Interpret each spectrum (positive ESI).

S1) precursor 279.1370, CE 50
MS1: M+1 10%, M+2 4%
56.0494 197 C3H6N+
69.0698 169 C5H9+
70.0650 156 C4H8N+
74.0235 499 C2H4NO2+
75.0262 178
84.0443 130 C4H6NO+
86.0963 999 C5H12N+
102.0549 78 C4H8NO2+
120.0805 83 C8H10N+
130.0498 161 C5H8NO3+
149.0266 121 C5H9O3S+
166.0531 659 C5H12NO3S+
180.1016 35
215.1386 101 C10H19N2O3+ loss of CH4OS
Result: Likely formula C11H22N2O4S ([M+H]+, ion C11H23N2O4S+). Eluted at 8.2 min.
Candidates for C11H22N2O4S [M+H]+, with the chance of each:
  Ile-Met(O), CCC(C)C(N)C(=O)NC(CC[S+](C)[O-])C(=O)O 0.32
  CC(C)CC(N)C(=O)NC(CCS(C)=O)C(=O)O 0.09
  not listed 0.59

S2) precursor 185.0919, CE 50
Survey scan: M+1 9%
44.0494 261 C2H6N+
70.0650 808 C4H8N+
71.0235 45 C2H3N2O+
72.0808 182 C4H10N+
86.0964 135 C5H12N+ loss of C3HNO3
88.0394 160 C3H6NO2+ loss of C5H7NO
157.0972 999 C7H13N2O2+ loss of CO
185.0922 349 C8H13N2O3+ (precursor)
Result: Likely formula C8H12N2O3 ([M+H]+, ion C8H13N2O3+). Eluted at 8.1 min.

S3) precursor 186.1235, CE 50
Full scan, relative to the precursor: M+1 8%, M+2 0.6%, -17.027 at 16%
67.0541 35
70.0651 38
84.0806 259 C5H10N+
85.0395 999 C3H5N2O+
96.0807 62 C6H10N+ loss of C2H6N2O2
112.0757 52 C6H10NO+ loss of C2H6N2O
113.0344 461 C4H5N2O2+ loss of C4H11N
114.0424 50
141.1021 122 C7H13N2O+ loss of CH3NO
169.0970 766 C8H13N2O2+ loss of NH3
186.1237 161 C8H16N3O2+ (precursor)
Result: Ion formula C8H16N3O2+; adduct and structure open. Eluted at 8.2 min.
Candidates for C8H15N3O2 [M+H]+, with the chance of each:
  NCCCCC1NC(=O)CNC1=O 0.34
  not listed 0.66

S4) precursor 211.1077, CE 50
56.0496 41 C3H6N+
70.0650 752 C4H8N+
72.0807 70 C4H10N+
83.0603 30
84.0444 40
86.0967 33
98.0600 999 C5H8NO+
111.0551 113 C5H7N2O+
126.0546 113 C6H8NO2+ loss of C4H7NO
137.1074 52 C8H13N2+ loss of C2H2O3
183.1134 55 C9H15N2O2+ loss of CO
211.1086 65 C10H15N2O3+ (precursor)
Result: Ion formula C10H15N2O3+; adduct and structure open. Eluted at 8.1 min.
Candidates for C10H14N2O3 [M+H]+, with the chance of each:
  Cyclic-Pro-hyp, O=C1C2CC(O)CN2C(=O)C2CCCN12 0.10
  not listed 0.90

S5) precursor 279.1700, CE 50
56.0494 226 C3H6N+
69.0698 170 C5H9+
70.0650 197 C4H8N+
74.0235 561 C2H4NO2+
75.0262 175
84.0442 158 C4H6NO+
86.0963 999 C5H12N+
102.0549 87 C4H8NO2+
120.0807 100 C8H10N+
130.0497 175 C5H8NO3+
149.0265 112
166.0531 668
215.1390 112 C10H19N2O3+ loss of C5H4
Result: Ion formula C15H23N2O3+; adduct and structure open. Eluted at 8.1 min.
Candidates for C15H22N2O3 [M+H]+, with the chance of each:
  H-Ile-Phe, CCC(C)C(N)C(=O)NC(Cc1ccccc1)C(=O)O 0.06
  H-Leu-Phe-OH, CC(C)CC(N)C(=O)NC(Cc1ccccc1)C(=O)O 0.04
  not listed 0.90

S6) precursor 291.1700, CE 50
70.0650 243 C4H8N+
98.0599 369 C5H8NO+
98.0963 999 C6H12N+
126.0551 71 C6H8NO2+
130.0646 34
132.0439 34
132.0806 33
158.0598 69 C10H8NO+
160.0756 106 C10H10NO+
164.9201 44
178.0590 50
245.0921 58
Result: Likely formula C16H22N2O3 ([M+H]+, ion C16H23N2O3+). Eluted at 8.2 min.
Candidates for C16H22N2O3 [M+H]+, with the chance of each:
  ethyl piperidinoacetylaminobenzoate, CCOC(=O)c1ccc(NC(=O)CN2CCCCC2)cc1 0.40
  CN1CCCCC1C(=O)NC(Cc1ccccc1)C(=O)O 0.26
  not listed 0.34

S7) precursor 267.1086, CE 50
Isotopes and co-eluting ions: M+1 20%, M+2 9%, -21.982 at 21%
56.0495 118 C3H6N+
74.0600 119 C3H8NO+
74.1045 38
81.0448 70 C4H5N2+
82.0524 104
83.0605 117 C4H7N2+
84.0442 191 C4H6NO+
95.0603 69 C5H7N2+
99.9109 35
102.0553 99 C4H8NO2+
110.0712 999 C5H8N3+
120.0807 187 C8H10N+
148.0878 46
148.8904 38
165.8758 33
166.0614 78 C7H8N3O2+
176.0819 281 C9H10N3O+ loss of C2H5NO3
194.0921 59 C9H12N3O2+ loss of C2H3NO2
221.1035 291 C10H13N4O2+ loss of CH2O2
239.1129 40
249.0981 78 C11H13N4O3+ loss of H2O
267.1073 240 C11H15N4O4+ (precursor)
Result: Ion formula C11H15N4O4+; adduct and structure open. Likely class: Carboxylic acids and derivatives. Eluted at 8.1 min.
Candidates, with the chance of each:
  O=C1CCC(C(=O)NC(Cc2cnc[nH]2)C(=O)O)N1 as [M+H]+ 0.21
  gamma-Glu-His, NC(CCC(=O)NC(Cc1cnc[nH]1)C(=O)O)C(=O)O as [M+H-H2O]+ 0.07
  not listed 0.72

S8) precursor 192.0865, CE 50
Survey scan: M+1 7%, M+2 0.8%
56.0494 467 C3H6N+
57.0334 497 C3H5O+
69.0335 33
86.0601 57 C4H8NO+
88.0392 579 C3H6NO2+
98.0605 36
104.0705 273 C4H10NO2+ loss of C3H4O3
128.0709 38
146.0812 999 C6H12NO3+ loss of CH2O2
174.0766 44 C7H12NO4+ loss of H2O
192.0866 143 C7H14NO5+ (precursor)
Result: Likely formula C7H13NO5 ([M+H]+, ion C7H14NO5+). Eluted at 8.1 min.
Candidates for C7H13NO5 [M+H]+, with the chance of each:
  CC1(C(=O)O)NC(CO)(CO)CO1 0.34
  not listed 0.66

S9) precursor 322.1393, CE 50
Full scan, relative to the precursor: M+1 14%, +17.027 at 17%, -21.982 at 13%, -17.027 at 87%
56.0494 188 C3H6N+
70.0652 125 C4H8N+
74.0598 395 C3H8NO+
77.0601 80 C3H9O2+
84.0443 120 C4H6NO+
130.0651 381 C9H8N+
132.0450 254 C8H6NO+
157.0765 146 C10H9N2+
158.0598 609 C10H8NO+
169.2172 91
175.0863 999 C10H11N2O+
197.2330 81
221.0920 620 C11H13N2O3+
Result: Likely formula C15H19N3O5 ([M+H]+, ion C15H20N3O5+). Eluted at 8.2 min.
Candidates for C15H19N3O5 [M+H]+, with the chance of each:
  CC(O)C(N)C(=O)NC(CC1C(=O)Nc2ccccc21)C(=O)O (in silico) 0.11
  CC(O)C(NC(=O)C(N)CC1C(=O)Nc2ccccc21)C(=O)O (in silico) 0.08
  not listed 0.81

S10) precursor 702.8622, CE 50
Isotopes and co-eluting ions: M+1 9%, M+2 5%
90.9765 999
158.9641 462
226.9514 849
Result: Not annotated. Eluted at 8.3 min.

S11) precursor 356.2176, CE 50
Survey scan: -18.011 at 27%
69.0698 168 C5H9+
70.0651 139 C4H8N+
82.0651 68 C5H8N+
84.0807 999 C5H10N+
86.0963 322 C5H12N+
96.0452 67 C5H6NO+
97.0286 215 C5H5O2+
98.0600 161 C5H8NO+
98.0964 391 C6H12N+
105.8733 51
108.0446 50 C6H6NO+
126.0552 82 C6H8NO2+
128.0708 63 C6H10NO2+
129.1025 93 C6H13N2O+
130.0863 188 C6H12NO2+
147.1118 60 C6H15N2O2+
148.9430 51
164.1069 106 C10H14NO+
166.1226 67 C10H16NO+
179.1176 74 C10H15N2O+
181.1340 63 C10H17N2O+
182.1180 269 C10H16NO2+
197.1639 53 C11H21N2O+
225.1227 200 C11H17N2O3+
243.1343 275 C11H19N2O4+
254.0789 48
338.2107 54
356.2177 81 C17H30N3O5+ (precursor)
Result: Likely formula C17H29N3O5 ([M+H]+, ion C17H30N3O5+). Eluted at 8.1 min.

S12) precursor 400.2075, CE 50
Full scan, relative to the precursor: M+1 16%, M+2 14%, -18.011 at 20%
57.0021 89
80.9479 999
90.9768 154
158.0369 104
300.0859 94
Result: Unassigned. Eluted at 8.2 min.

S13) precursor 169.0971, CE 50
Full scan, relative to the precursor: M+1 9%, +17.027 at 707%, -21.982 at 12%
40.9381 50
56.0495 82 C3H6N+
70.0650 206 C4H8N+ loss of C4H5NO2
72.9727 42
84.0806 257 C5H10N+ loss of C3H3NO2
85.0395 999 C3H5N2O+ loss of C5H8O
96.0809 97 C6H10N+ loss of C2H3NO2
112.0755 45 C6H10NO+ loss of C2H3NO
113.0346 409 C4H5N2O2+ loss of C4H8
114.0424 126
134.0603 80 C8H8NO+ loss of H2O + NH3
141.1026 95 C7H13N2O+ loss of CO
152.0707 115 C8H10NO2+ loss of NH3
169.0969 362 C8H13N2O2+ (precursor)
Result: Ion formula C8H13N2O2+; adduct and structure open. Eluted at 8.2 min.

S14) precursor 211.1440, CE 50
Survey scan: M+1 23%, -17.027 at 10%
70.0650 607 C4H8N+
72.0808 63 C4H10N+
84.0446 35
98.0599 999 C5H8NO+
111.0550 130 C5H7N2O+
126.0551 135 C6H8NO2+ loss of C5H11N
137.1079 36
183.1130 63 C9H15N2O2+ loss of C2H4
Result: Ion formula C11H19N2O2+; adduct and structure open. Eluted at 8.2 min.

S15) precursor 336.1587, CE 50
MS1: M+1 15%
56.0494 871 C3H6N+
69.0698 111 C5H9+
70.0651 101 C4H8N+
74.0599 999 C3H8NO+
84.0810 115 C5H10N+
85.0400 59 C3H5N2O+
86.0964 262 C5H12N+
91.0546 67 C7H7+
96.0808 125 C6H10N+
110.0960 70 C7H12N+
117.9920 66
120.0813 138 C8H10N+
124.1125 227 C8H14N+
130.0331 73
136.0752 106 C8H10NO+
141.1025 241 C7H13N2O+
152.1071 92 C9H14NO+
169.1335 460 C9H17N2O+
173.1304 66
190.9951 60
199.1090 84
233.1310 343 C10H21N2O2S+
Result: Likely formula C13H25N3O5S ([M+H]+, ion C13H26N3O5S+). Eluted at 8.2 min.

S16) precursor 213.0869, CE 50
56.0494 57 C3H6N+
58.0650 105 C3H8N+
70.0650 999 C4H8N+
84.0443 340 C4H6NO+
86.0964 65
116.0704 116 C5H10NO2+ loss of C4H3NO2
130.0496 94 C5H8NO3+ loss of C4H5NO
213.0871 72 C9H13N2O4+ (precursor)
Result: Ion formula C9H13N2O4+; adduct and structure open. May be an in-source fragment. Eluted at 8.2 min.

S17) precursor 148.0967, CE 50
43.0179 42 C2H3O+
44.0495 45 C2H6N+
45.9927 45
56.0496 139 C3H6N+ loss of C3H8O3
57.0700 69 C4H9+ loss of C2H5NO3
67.0541 77 C5H7+ loss of CH7NO3
74.0235 86 C2H4NO2+ loss of C4H10O
84.0443 999 C4H6NO+ loss of C2H8O2
84.0808 206 C5H10N+ loss of CH2O2 + H2O
85.0647 449 C5H9O+ loss of CH5NO2
102.0551 150 C4H8NO2+ loss of C2H6O
102.0916 138 C5H12NO+ loss of CH2O2
130.0500 82
148.0979 83 C6H14NO3+ (precursor)
Result: Ion formula C6H14NO3+; adduct and structure open. Eluted at 8.1 min.

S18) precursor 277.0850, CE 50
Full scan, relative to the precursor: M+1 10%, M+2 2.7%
56.0494 257 C3H6N+
74.0236 116 C2H4NO2+
75.0264 31
84.0443 999 C4H6NO+
84.0806 49 C5H10N+
102.0548 49 C4H8NO2+
125.0710 35
130.0498 298 C5H8NO3+
166.0529 99 C5H12NO3S+
167.0817 142 C8H11N2O2+
185.1072 39
195.0764 120 C9H11N2O3+ loss of CH6O2S
213.0869 731 C9H13N2O4+ loss of CH4OS
231.1129 36
Result: Ion formula C10H17N2O5S+; adduct and structure open. Eluted at 8.1 min.

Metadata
Organism: Escherichia coli
Mass spectrometer: Thermo Orbitrap Exploris 240
Dose: 4x MIC
Material: culture supernatant
Time: 0 h
Strain: clinical isolate
Study: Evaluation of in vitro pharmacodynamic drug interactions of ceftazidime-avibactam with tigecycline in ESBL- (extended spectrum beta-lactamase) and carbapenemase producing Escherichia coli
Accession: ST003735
